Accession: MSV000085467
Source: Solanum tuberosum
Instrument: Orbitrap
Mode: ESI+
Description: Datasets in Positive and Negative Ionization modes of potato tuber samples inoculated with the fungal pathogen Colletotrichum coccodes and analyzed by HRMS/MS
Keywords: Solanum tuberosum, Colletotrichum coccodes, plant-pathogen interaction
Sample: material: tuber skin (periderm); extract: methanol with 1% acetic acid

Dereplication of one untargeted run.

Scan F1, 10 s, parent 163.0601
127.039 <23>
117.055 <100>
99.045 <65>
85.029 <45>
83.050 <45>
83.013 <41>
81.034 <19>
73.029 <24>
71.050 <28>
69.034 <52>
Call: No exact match. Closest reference: Quinic acid, O=C(O)C1(O)CC(O)C(O)C(O)C1 ([M+H-H2O]+ 175.0601), shifted by -12.0000 (-C). Ion formula C6H11O5+. The scaffold is a hypothesis.
Peak formulas, by exact mass: m/z 69.034 C4H5O+; m/z 71.050 C4H7O+; m/z 73.029 C3H5O2+; m/z 81.034 C5H5O+; m/z 83.050 C5H7O+; m/z 85.029 C4H5O2+; m/z 99.045 C5H7O2+; m/z 117.055 C5H9O3+; m/z 127.039 C6H7O3+

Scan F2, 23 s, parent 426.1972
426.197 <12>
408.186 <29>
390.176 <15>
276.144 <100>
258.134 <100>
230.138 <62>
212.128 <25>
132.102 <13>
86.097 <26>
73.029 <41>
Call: The ion is C17H32NO11+. (p = 1.00).
Peak formulas, by exact mass: m/z 73.029 C3H5O2+; m/z 86.097 C5H12N+; m/z 132.102 C6H14NO2+; m/z 212.128 C11H18NO3+; m/z 230.138 C11H20NO4+; m/z 258.134 C12H20NO5+; m/z 276.144 C12H22NO6+; m/z 390.176 C17H28NO9+; m/z 408.186 C17H30NO10+; m/z 426.197 C17H32NO11+ (precursor)

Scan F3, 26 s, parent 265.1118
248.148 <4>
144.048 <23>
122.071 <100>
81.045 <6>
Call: The ion is C12H17N4OS+. (p = 1.00).
Peak formulas, by exact mass: m/z 81.045 C4H5N2+; m/z 122.071 C6H8N3+; m/z 144.048 C6H10NOS+

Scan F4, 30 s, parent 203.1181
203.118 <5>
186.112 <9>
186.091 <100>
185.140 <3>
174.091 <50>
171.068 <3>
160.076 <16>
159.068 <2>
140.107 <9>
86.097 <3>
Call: Ion C12H15N2O+, likely [M+H]+ of C12H14N2O; structure open. (p = 0.99).
Peak formulas, by exact mass: m/z 160.076 C10H10NO+; m/z 174.091 C11H12NO+; m/z 186.091 C12H12NO+; m/z 203.118 C12H15N2O+ (precursor)
Possible structures for C12H14N2O [M+H]+ (probability): Tetrahydroharmol, CC1NCCc2c1[nH]c1cc(O)ccc21: 0.35; 1-methyl-2,3,4,9-tetrahydro-1H-pyrido[3,4-b]indol-6-ol, CC1NCCc2c1[nH]c1ccc(O)cc21: 0.09; 1,2,3,4,5,6-hexahydroazepino[4,5-b]indol-8-ol, Oc1ccc2c3c([nH]c2c1)CCNCC3: 0.08; 1-methyl-2,3,4,9-tetrahydro-1H-pyrido[3,4-b]indol-5-ol, CC1NCCc2c1[nH]c1cccc(O)c21: 0.05; something else: 0.43

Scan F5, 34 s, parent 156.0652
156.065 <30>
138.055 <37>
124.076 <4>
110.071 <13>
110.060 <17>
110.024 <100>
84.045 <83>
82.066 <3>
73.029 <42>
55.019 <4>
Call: The ion is C7H10NO3+. (p = 0.99).
Peak formulas, by exact mass: m/z 73.029 C3H5O2+; m/z 84.045 C4H6NO+; m/z 110.024 C5H4NO2+; m/z 110.060 C6H8NO+; m/z 138.055 C7H8NO2+; m/z 156.065 C7H10NO3+ (precursor)

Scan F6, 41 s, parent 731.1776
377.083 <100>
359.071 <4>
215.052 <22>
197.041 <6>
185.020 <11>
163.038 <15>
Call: Neutral formula C16H18O9 ([2M+Na]+); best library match Chlorogenic Acid, SMILES O=C(C=Cc1ccc(O)c(O)c1)OC1CC(O)(C(=O)O)CC(O)C1O.
Peak formulas, by exact mass: m/z 185.020 C9H6NaO3+; m/z 377.083 C25H13O4+

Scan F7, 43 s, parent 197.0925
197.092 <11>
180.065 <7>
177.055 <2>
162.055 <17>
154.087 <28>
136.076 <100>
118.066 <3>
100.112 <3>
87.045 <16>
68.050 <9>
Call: Ion C9H13N2O3+, likely [M+H]+ of C9H12N2O3; structure open. (p = 0.92).
Peak formulas, by exact mass: m/z 68.050 C4H6N+; m/z 87.045 C4H7O2+; m/z 136.076 C8H10NO+; m/z 154.087 C8H12NO2+; m/z 162.055 C9H8NO2+; m/z 180.065 C9H10NO3+; m/z 197.092 C9H13N2O3+ (precursor)
Possible structures for C9H12N2O3 [M+H]+ (probability): NC(=O)c1ccn(CCCC(=O)O)c1 (in silico): 0.10; NC(=O)c1cccn1CCCC(=O)O (in silico): 0.04; something else: 0.86

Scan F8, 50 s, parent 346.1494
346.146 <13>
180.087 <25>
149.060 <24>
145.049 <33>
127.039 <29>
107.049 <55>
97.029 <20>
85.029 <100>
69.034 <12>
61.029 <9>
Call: The ion is C15H24NO8+. (p = 1.00).
Peak formulas, by exact mass: m/z 61.029 C2H5O2+; m/z 69.034 C4H5O+; m/z 85.029 C4H5O2+; m/z 97.029 C5H5O2+; m/z 107.049 C7H7O+; m/z 127.039 C6H7O3+; m/z 145.049 C6H9O4+; m/z 149.060 C9H9O2+; m/z 180.087 C6H14NO5+
